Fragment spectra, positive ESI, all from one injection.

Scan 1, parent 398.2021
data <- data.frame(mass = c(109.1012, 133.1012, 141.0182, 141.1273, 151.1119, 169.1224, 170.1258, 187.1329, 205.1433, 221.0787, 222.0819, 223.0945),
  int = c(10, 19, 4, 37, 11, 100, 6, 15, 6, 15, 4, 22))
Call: Likely formula C16H28O10 ([M+NH4]+, ion C16H32NO10+). Estimated probability 0.98. Elutes at 175 s.
Peak assignments: 109.1012 C8H13+ | 133.1012 C10H13+ | 141.0182 C6H5O4+ | 141.1273 C9H17O+ | 151.1119 C10H15O+ | 169.1224 C10H17O2+ | 187.1329 C10H19O3+ | 205.1433 C10H21O4+

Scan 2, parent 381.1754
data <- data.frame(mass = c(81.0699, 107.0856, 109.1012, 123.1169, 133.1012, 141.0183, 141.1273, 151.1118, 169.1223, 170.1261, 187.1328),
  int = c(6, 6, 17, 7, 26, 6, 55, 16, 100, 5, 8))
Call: Likely formula C16H28O10 ([M+H]+, ion C16H29O10+). Estimated probability 0.98. Elutes at 175 s.
Peak assignments: 81.0699 C6H9+ | 107.0856 C8H11+ | 109.1012 C8H13+ | 123.1169 C9H15+ | 133.1012 C10H13+ | 141.0183 C6H5O4+ | 141.1273 C9H17O+ | 151.1118 C10H15O+ | 169.1223 C10H17O2+ | 187.1328 C10H19O3+

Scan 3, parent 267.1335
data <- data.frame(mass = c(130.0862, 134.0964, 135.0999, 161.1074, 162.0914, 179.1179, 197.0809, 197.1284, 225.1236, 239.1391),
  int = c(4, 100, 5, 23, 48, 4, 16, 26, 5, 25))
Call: Likely formula C13H18N2O4 ([M+H]+, ion C13H19N2O4+). Class: Carboxylic acids and derivatives. Estimated probability 0.91. Elutes at 178 s.
Ranked candidates for C13H18N2O4 [M+H]+: CC(=O)NC(CCCCn1cccc1C=O)C(=O)O (in silico) (0.19) | none of these (0.81)
Peak assignments: 130.0862 C6H12NO2+ | 134.0964 C9H12N+ | 161.1074 C10H13N2+ | 162.0914 C10H12NO+ | 179.1179 C10H15N2O+ loss of C3H4O3 | 197.0809 C10H13O4+ loss of C3H6N2 | 197.1284 C10H17N2O2+ loss of C3H2O2 | 225.1236 C11H17N2O3+ loss of C2H2O | 239.1391 C12H19N2O3+ loss of CO

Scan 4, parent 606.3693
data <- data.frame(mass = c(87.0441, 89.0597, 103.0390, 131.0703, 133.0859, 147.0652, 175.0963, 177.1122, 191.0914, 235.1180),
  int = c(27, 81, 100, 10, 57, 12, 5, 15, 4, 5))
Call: Likely formula C26H52O14 ([M+NH4]+, ion C26H56NO14+). Estimated probability 0.99. Elutes at 180 s.
Ranked candidates for C26H52O14 [M+NH4]+: CCOC(=O)COCCOCCOCCOCCOCCOCCOCCOCCOCCOCCOCCO (in silico) (0.11) | COC(=O)CCOCCOCCOCCOCCOCCOCCOCCOCCOCCOCCOCCO (0.06) | none of these (0.83)
Peak assignments: 87.0441 C4H7O2+ | 89.0597 C4H9O2+ | 103.0390 C4H7O3+ | 131.0703 C6H11O3+ | 133.0859 C6H13O3+ | 147.0652 C6H11O4+ | 175.0963 C8H15O4+ | 177.1122 C8H17O4+ | 191.0914 C8H15O5+ | 235.1180 C10H19O6+

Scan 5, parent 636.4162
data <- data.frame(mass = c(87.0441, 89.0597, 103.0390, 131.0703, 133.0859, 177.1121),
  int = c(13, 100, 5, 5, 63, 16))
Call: Likely formula C28H58O14 ([M+NH4]+, ion C28H62NO14+). Class: Organooxygen compounds. Estimated probability 0.94. Elutes at 182 s.
Ranked candidates for C28H58O14 [M+NH4]+: CCOCCOCCOCCOCCOCCOCCOCCOCCOCCOCCOCCOCCOCCO (0.19) | OCCOCCOCCOCCOCCOCCOCCCCOCCOCCOCCOCCOCCOCCO (in silico) (0.13) | none of these (0.68)
Peak assignments: 87.0441 C4H7O2+ | 89.0597 C4H9O2+ | 103.0390 C4H7O3+ | 131.0703 C6H11O3+ | 133.0859 C6H13O3+ | 177.1121 C8H17O4+

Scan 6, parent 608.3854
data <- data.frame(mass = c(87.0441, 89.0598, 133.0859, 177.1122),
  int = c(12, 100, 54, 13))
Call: [M+NH4]+ of C26H54O14. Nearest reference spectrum HO-PEG13-OH, C(COCCOCCOCCOCCOCCOCCOCCOCCOCCO)OCCOCCOCCO; the fit is partial, so an isomer is as likely. Elutes at 183 s.
Peak assignments: 87.0441 C4H7O2+ | 89.0598 C4H9O2+ | 133.0859 C6H13O3+ | 177.1122 C8H17O4+

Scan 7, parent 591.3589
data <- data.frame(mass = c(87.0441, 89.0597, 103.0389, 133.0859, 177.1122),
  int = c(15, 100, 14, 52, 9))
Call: Formula C26H54O14, ion [M+H]+. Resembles HO-PEG13-OH (OCCOCCOCCOCCOCCOCCOCCOCCOCCOCCOCCOCCOCCO) but not peak for peak; possibly an isomer. Elutes at 183 s.
Peak assignments: 87.0441 C4H7O2+ | 89.0597 C4H9O2+ | 133.0859 C6H13O3+ | 177.1122 C8H17O4+

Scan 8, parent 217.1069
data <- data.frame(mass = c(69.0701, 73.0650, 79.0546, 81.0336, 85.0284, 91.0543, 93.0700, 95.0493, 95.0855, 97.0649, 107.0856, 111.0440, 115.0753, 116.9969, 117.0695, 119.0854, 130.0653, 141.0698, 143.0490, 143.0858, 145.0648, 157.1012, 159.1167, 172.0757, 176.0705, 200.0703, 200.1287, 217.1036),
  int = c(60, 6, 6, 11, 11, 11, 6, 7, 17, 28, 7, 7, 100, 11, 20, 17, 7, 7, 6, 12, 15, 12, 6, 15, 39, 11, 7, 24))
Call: The ion is C10H17O5+. This ion alone may not settle the call. Estimated probability 0.95. Elutes at 187 s.
Peak assignments: 69.0701 C5H9+ | 73.0650 C4H9O+ | 79.0546 C6H7+ | 81.0336 C5H5O+ | 85.0284 C4H5O2+ | 91.0543 C7H7+ | 93.0700 C7H9+ | 95.0493 C6H7O+ | 95.0855 C7H11+ | 97.0649 C6H9O+ | 107.0856 C8H11+ | 111.0440 C6H7O2+ | 115.0753 C6H11O2+ | 117.0695 C9H9+ | 119.0854 C9H11+ loss of CH6O5 | 145.0648 C10H9O+ loss of H8O4

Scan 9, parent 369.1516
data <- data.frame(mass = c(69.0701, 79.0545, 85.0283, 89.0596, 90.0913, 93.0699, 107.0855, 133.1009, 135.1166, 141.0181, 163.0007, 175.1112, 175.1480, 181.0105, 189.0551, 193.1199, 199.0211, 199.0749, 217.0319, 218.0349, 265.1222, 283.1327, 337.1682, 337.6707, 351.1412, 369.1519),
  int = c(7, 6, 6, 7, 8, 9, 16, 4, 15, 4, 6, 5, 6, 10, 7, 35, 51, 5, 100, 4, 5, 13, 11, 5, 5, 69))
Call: Likely formula C16H26O8 ([M+Na]+, ion C16H26NaO8+). Estimated probability 0.92. Elutes at 187 s.
Peak assignments: 69.0701 C5H9+ | 79.0545 C6H7+ | 85.0283 C4H5O2+ | 89.0596 C4H9O2+ | 93.0699 C7H9+ | 107.0855 C8H11+ | 133.1009 C10H13+ | 135.1166 C10H15+ | 141.0181 C6H5O4+ | 163.0007 C6H4NaO4+ | 175.1112 C12H15O+ | 175.1480 C13H19+ | 181.0105 C6H6NaO5+ | 189.0551 C11H9O3+ | 193.1199 C10H18NaO2+ | 199.0211 C6H8NaO6+ | 199.0749 C13H11O2+ | 217.0319 C6H10NaO7+ | 351.1412 C16H24NaO7+ loss of H2O | 369.1519 C16H26NaO8+ precursor

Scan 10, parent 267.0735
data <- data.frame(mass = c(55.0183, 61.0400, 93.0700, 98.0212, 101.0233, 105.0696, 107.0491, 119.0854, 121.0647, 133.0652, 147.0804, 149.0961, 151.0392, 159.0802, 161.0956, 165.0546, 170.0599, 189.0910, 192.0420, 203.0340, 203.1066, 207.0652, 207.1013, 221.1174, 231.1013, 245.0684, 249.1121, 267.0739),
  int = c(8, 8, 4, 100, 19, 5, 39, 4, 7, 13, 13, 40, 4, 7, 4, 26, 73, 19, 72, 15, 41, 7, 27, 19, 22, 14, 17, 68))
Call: Likely formula C13H12N2O3 ([M+Na]+, ion C13H12N2NaO3+). Estimated probability 0.95. Elutes at 189 s.
Ranked candidates for C13H12N2O3 [M+Na]+: Indolyl-3-acryloylglycine, O=C(O)CNC(=O)C=Cc1c[nH]c2ccccc12 (0.18) | 2-[3-(1H-indol-2-yl)prop-2-enoylamino]acetic acid, O=C(O)CNC(=O)C=Cc1cc2ccccc2[nH]1 (0.18) | none of these (0.64)
Peak assignments: 55.0183 C3H3O+ | 93.0700 C7H9+ | 98.0212 C2H5NNaO2+ | 101.0233 C4H5O3+ | 105.0696 C8H9+ | 107.0491 C7H7O+ | 119.0854 C9H11+ | 121.0647 C8H9O+ | 133.0652 C9H9O+ | 147.0804 C10H11O+ | 151.0392 C8H7O3+ | 159.0802 C11H11O+ | 165.0546 C9H9O3+ | 170.0599 C11H8NO+ loss of C2H4NNaO2 | 192.0420 C11H7NNaO+ loss of C2H5NO2 | 267.0739 C13H12N2NaO3+ precursor

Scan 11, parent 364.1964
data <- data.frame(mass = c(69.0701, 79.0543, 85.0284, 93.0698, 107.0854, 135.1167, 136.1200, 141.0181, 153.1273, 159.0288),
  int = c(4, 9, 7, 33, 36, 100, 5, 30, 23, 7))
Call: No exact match. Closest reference: 2-(hydroxymethyl)-6-[4-(hydroxymethyl)-1-propan-2-ylcyclohex-3-en-1-yl]oxyoxane-3,4,5-triol, CC(C)C1(OC2OC(CO)C(O)C(O)C2O)CC=C(CO)CC1 ([M+NH4]+ 350.2173), shifted by +13.9793 (+O -H2). Formula C16H26O8, [M+NH4]+. Suggests CH2 oxidized to a carbonyl. Treat the relationship as a lead only. Elutes at 189 s.
Peak assignments: 79.0543 C6H7+ | 85.0284 C4H5O2+ | 93.0698 C7H9+ | 107.0854 C8H11+ | 135.1167 C10H15+ | 141.0181 C6H5O4+ | 153.1273 C10H17O+ | 159.0288 C6H7O5+

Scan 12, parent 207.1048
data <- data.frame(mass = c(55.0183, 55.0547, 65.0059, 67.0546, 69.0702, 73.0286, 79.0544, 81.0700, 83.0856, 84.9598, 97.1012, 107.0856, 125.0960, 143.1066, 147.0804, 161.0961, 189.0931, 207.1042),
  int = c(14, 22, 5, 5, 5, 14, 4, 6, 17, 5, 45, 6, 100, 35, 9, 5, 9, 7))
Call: The ion is C9H19O3S+. Estimated probability 0.97. Elutes at 191 s.
Peak assignments: 55.0183 C3H3O+ | 55.0547 C4H7+ | 65.0059 CH5OS+ | 67.0546 C5H7+ | 69.0702 C5H9+ | 73.0286 C3H5O2+ | 79.0544 C6H7+ | 81.0700 C6H9+ | 83.0856 C6H11+ | 97.1012 C7H13+ | 107.0856 C8H11+ | 125.0960 C8H13O+ loss of CH6O2S | 143.1066 C8H15O2+ loss of CH4OS | 207.1042 C9H19O3S+ precursor

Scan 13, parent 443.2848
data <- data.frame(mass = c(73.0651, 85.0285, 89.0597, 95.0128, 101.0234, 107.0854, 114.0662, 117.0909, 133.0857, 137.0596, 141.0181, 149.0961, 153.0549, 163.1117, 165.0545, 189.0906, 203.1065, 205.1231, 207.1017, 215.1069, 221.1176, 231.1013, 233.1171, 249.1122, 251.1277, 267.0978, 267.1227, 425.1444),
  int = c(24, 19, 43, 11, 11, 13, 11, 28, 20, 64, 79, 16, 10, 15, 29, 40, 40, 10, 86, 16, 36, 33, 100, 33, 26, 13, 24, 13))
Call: The ion is C20H43O10+. This ion alone may not settle the call. Estimated probability 0.92. Elutes at 191 s.
Peak assignments: 73.0651 C4H9O+ | 85.0285 C4H5O2+ | 89.0597 C4H9O2+ | 95.0128 C5H3O2+ | 101.0234 C4H5O3+ | 107.0854 C8H11+ | 117.0909 C6H13O2+ | 133.0857 C6H13O3+ | 137.0596 C8H9O2+ | 141.0181 C6H5O4+ | 149.0961 C10H13O+ | 153.0549 C8H9O3+ | 163.1117 C11H15O+ | 165.0545 C9H9O3+ | 189.0906 C12H13O2+ | 203.1065 C13H15O2+ | 205.1231 C13H17O2+ | 207.1017 C12H15O3+ | 215.1069 C14H15O2+ | 221.1176 C13H17O3+ | 231.1013 C14H15O3+ | 233.1171 C14H17O3+

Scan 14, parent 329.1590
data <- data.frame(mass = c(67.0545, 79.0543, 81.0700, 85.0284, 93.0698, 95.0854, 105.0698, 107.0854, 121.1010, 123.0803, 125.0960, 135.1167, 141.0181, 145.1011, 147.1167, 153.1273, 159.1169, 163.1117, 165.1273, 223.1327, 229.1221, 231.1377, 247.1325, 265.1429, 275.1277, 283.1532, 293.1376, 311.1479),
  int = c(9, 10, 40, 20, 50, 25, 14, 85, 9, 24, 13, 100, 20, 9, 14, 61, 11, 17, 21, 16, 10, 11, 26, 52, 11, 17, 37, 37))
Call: The ion is C16H25O7+. Estimated probability 0.98. Elutes at 192 s.
Peak assignments: 67.0545 C5H7+ | 79.0543 C6H7+ | 81.0700 C6H9+ | 85.0284 C4H5O2+ | 93.0698 C7H9+ | 95.0854 C7H11+ | 105.0698 C8H9+ | 107.0854 C8H11+ | 121.1010 C9H13+ | 123.0803 C8H11O+ | 125.0960 C8H13O+ | 135.1167 C10H15+ | 141.0181 C6H5O4+ | 145.1011 C11H13+ | 147.1167 C11H15+ | 153.1273 C10H17O+ | 159.1169 C12H15+ | 163.1117 C11H15O+ | 165.1273 C11H17O+ | 223.1327 C13H19O3+ | 229.1221 C15H17O2+ | 231.1377 C15H19O2+ loss of CH6O5 | 247.1325 C15H19O3+ loss of CH6O4 | 265.1429 C15H21O4+ loss of CH2O2 + H2O | 275.1277 C16H19O4+ loss of 3 H2O | 283.1532 C15H23O5+ loss of CH2O2 | 293.1376 C16H21O5+ loss of 2 H2O | 311.1479 C16H23O6+ loss of H2O

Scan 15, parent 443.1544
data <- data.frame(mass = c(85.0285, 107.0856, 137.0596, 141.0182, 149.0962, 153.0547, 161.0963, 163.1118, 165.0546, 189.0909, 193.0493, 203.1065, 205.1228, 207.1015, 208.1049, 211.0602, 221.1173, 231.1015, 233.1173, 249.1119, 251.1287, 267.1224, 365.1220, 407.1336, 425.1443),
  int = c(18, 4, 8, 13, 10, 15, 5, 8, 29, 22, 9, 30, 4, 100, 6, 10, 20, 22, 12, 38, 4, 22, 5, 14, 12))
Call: The ion is C20H27O11+. Estimated probability 0.99. Elutes at 195 s.
Peak assignments: 85.0285 C4H5O2+ | 107.0856 C8H11+ | 137.0596 C8H9O2+ | 141.0182 C6H5O4+ | 149.0962 C10H13O+ | 153.0547 C8H9O3+ | 161.0963 C11H13O+ | 163.1118 C11H15O+ | 165.0546 C9H9O3+ | 189.0909 C12H13O2+ | 193.0493 C10H9O4+ | 203.1065 C13H15O2+ | 205.1228 C13H17O2+ | 207.1015 C12H15O3+ | 211.0602 C10H11O5+ | 221.1173 C13H17O3+ | 231.1015 C14H15O3+ | 233.1173 C14H17O3+ | 249.1119 C14H17O4+ | 251.1287 C14H19O4+ | 267.1224 C14H19O5+ | 365.1220 C18H21O8+ loss of C2H6O3 | 407.1336 C20H23O9+ loss of 2 H2O | 425.1443 C20H25O10+ loss of H2O

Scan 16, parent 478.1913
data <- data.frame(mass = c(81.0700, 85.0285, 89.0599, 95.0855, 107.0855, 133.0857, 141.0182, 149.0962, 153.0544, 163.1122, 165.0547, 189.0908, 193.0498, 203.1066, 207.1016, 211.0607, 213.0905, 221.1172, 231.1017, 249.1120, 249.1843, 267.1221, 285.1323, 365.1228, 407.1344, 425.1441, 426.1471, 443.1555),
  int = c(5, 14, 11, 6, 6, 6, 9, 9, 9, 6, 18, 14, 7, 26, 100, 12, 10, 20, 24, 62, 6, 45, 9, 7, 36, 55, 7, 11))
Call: Likely formula C20H28O12 ([M+NH4]+, ion C20H32NO12+). Estimated probability 0.96. Elutes at 195 s.
Peak assignments: 81.0700 C6H9+ | 85.0285 C4H5O2+ | 89.0599 C4H9O2+ | 95.0855 C7H11+ | 107.0855 C8H11+ | 133.0857 C6H13O3+ | 141.0182 C6H5O4+ | 149.0962 C10H13O+ | 153.0544 C8H9O3+ | 163.1122 C11H15O+ | 165.0547 C9H9O3+ | 189.0908 C12H13O2+ | 193.0498 C10H9O4+ | 203.1066 C13H15O2+ | 207.1016 C12H15O3+ | 211.0607 C10H11O5+ | 213.0905 C14H13O2+ | 221.1172 C13H17O3+ | 231.1017 C14H15O3+ | 249.1120 C14H17O4+ | 249.1843 C16H25O2+ | 267.1221 C14H19O5+ | 285.1323 C14H21O6+ | 365.1228 C18H21O8+ | 407.1344 C20H23O9+ loss of H9NO3 | 425.1441 C20H25O10+ loss of 2 H2O + NH3 | 443.1555 C20H27O11+ loss of H2O + NH3

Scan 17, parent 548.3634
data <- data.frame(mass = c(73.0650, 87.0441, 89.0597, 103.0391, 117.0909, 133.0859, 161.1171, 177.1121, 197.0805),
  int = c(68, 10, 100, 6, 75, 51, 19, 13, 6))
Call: Likely formula C24H50O12 ([M+NH4]+, ion C24H54NO12+). Class: Organooxygen compounds. Estimated probability 0.99. Elutes at 202 s.
Ranked candidates for C24H50O12 [M+NH4]+: CCOCCOCCOCCOCCOCCOCCOCCOCCOCCOCCOCCO (in silico) (0.20) | CCC(O)COCCOCCOCCOCCOCCOCCOCCOCCOCCOCCO (0.03) | none of these (0.77)
Peak assignments: 73.0650 C4H9O+ | 87.0441 C4H7O2+ | 89.0597 C4H9O2+ | 103.0391 C4H7O3+ | 117.0909 C6H13O2+ | 133.0859 C6H13O3+ | 161.1171 C8H17O3+ | 177.1121 C8H17O4+ | 197.0805 C10H13O4+

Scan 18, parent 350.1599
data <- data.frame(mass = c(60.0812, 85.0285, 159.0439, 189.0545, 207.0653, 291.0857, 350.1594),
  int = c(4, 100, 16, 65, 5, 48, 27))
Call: The ion is C18H24NO6+. Estimated probability 0.92. Elutes at 202 s.
Peak assignments: 60.0812 C3H10N+ | 85.0285 C4H5O2+ | 159.0439 C10H7O2+ | 189.0545 C11H9O3+ | 207.0653 C11H11O4+ | 291.0857 C15H15O6+ loss of C3H9N | 350.1594 C18H24NO6+ precursor

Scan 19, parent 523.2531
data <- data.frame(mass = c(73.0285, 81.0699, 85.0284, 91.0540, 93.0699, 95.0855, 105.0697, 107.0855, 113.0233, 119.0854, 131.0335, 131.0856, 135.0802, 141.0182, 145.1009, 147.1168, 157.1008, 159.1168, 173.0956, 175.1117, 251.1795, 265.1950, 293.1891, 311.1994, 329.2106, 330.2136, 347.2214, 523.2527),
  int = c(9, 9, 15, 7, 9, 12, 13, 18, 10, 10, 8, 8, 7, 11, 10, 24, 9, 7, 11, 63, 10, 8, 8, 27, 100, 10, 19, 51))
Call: Likely formula C27H38O10 ([M+H]+, ion C27H39O10+). Class: Steroids and steroid derivatives. Estimated probability 0.93. Elutes at 202 s.
Peak assignments: 73.0285 C3H5O2+ | 81.0699 C6H9+ | 85.0284 C4H5O2+ | 91.0540 C7H7+ | 93.0699 C7H9+ | 95.0855 C7H11+ | 105.0697 C8H9+ | 107.0855 C8H11+ | 113.0233 C5H5O3+ | 119.0854 C9H11+ | 131.0335 C5H7O4+ | 131.0856 C10H11+ | 135.0802 C9H11O+ | 141.0182 C6H5O4+ | 145.1009 C11H13+ | 147.1168 C11H15+ | 157.1008 C12H13+ | 159.1168 C12H15+ | 173.0956 C12H13O+ | 175.1117 C12H15O+ | 251.1795 C19H23+ | 265.1950 C20H25+ | 293.1891 C21H25O+ | 311.1994 C21H27O2+ | 329.2106 C21H29O3+ | 347.2214 C21H31O4+ | 523.2527 C27H39O10+ precursor

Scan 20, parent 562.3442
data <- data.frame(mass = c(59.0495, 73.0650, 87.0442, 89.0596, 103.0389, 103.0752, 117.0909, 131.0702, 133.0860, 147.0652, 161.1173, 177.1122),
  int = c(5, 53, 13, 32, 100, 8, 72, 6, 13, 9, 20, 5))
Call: Likely formula C24H48O13 ([M+NH4]+, ion C24H52NO13+). Class: Carboxylic acids and derivatives. Estimated probability 0.92. Elutes at 205 s.
Ranked candidates for C24H48O13 [M+NH4]+: CCOC(=O)COCCOCCOCCOCCOCCOCCOCCOCCOCCOCCO (in silico) (0.19) | COC(=O)CCOCCOCCOCCOCCOCCOCCOCCOCCOCCOCCO (0.03) | none of these (0.78)
Peak assignments: 59.0495 C3H7O+ | 73.0650 C4H9O+ | 87.0442 C4H7O2+ | 89.0596 C4H9O2+ | 103.0389 C4H7O3+ | 103.0752 C5H11O2+ | 117.0909 C6H13O2+ | 131.0702 C6H11O3+ | 133.0860 C6H13O3+ | 147.0652 C6H11O4+ | 161.1173 C8H17O3+ | 177.1122 C8H17O4+

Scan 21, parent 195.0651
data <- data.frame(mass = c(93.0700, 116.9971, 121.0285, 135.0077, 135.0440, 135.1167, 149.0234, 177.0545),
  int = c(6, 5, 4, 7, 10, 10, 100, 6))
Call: The ion is C10H11O4+. Estimated probability 0.99. Elutes at 205 s.
Peak assignments: 93.0700 C7H9+ | 121.0285 C7H5O2+ loss of C3H6O2 | 135.0440 C8H7O2+ loss of C2H4O2 | 149.0234 C8H5O3+ loss of C2H6O | 177.0545 C10H9O3+ loss of H2O

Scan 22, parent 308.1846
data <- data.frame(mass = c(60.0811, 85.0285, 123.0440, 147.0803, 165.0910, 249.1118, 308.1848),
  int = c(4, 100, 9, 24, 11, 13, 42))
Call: The ion is C17H26NO4+. Estimated probability 1.00. Elutes at 207 s.
Peak assignments: 60.0811 C3H10N+ | 85.0285 C4H5O2+ | 123.0440 C7H7O2+ | 147.0803 C10H11O+ | 165.0910 C10H13O2+ | 249.1118 C14H17O4+ loss of C3H9N | 308.1848 C17H26NO4+ precursor

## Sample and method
Sample origin: Homo sapiens
Mass spectrometer: Q Exactive
Material: urine
Method: C18 RP-UHPLC, positive mode, Q Exactive
Dataset: IIN - Seed Urine Data
Keywords: Urine, Diabetes, Human
Accession: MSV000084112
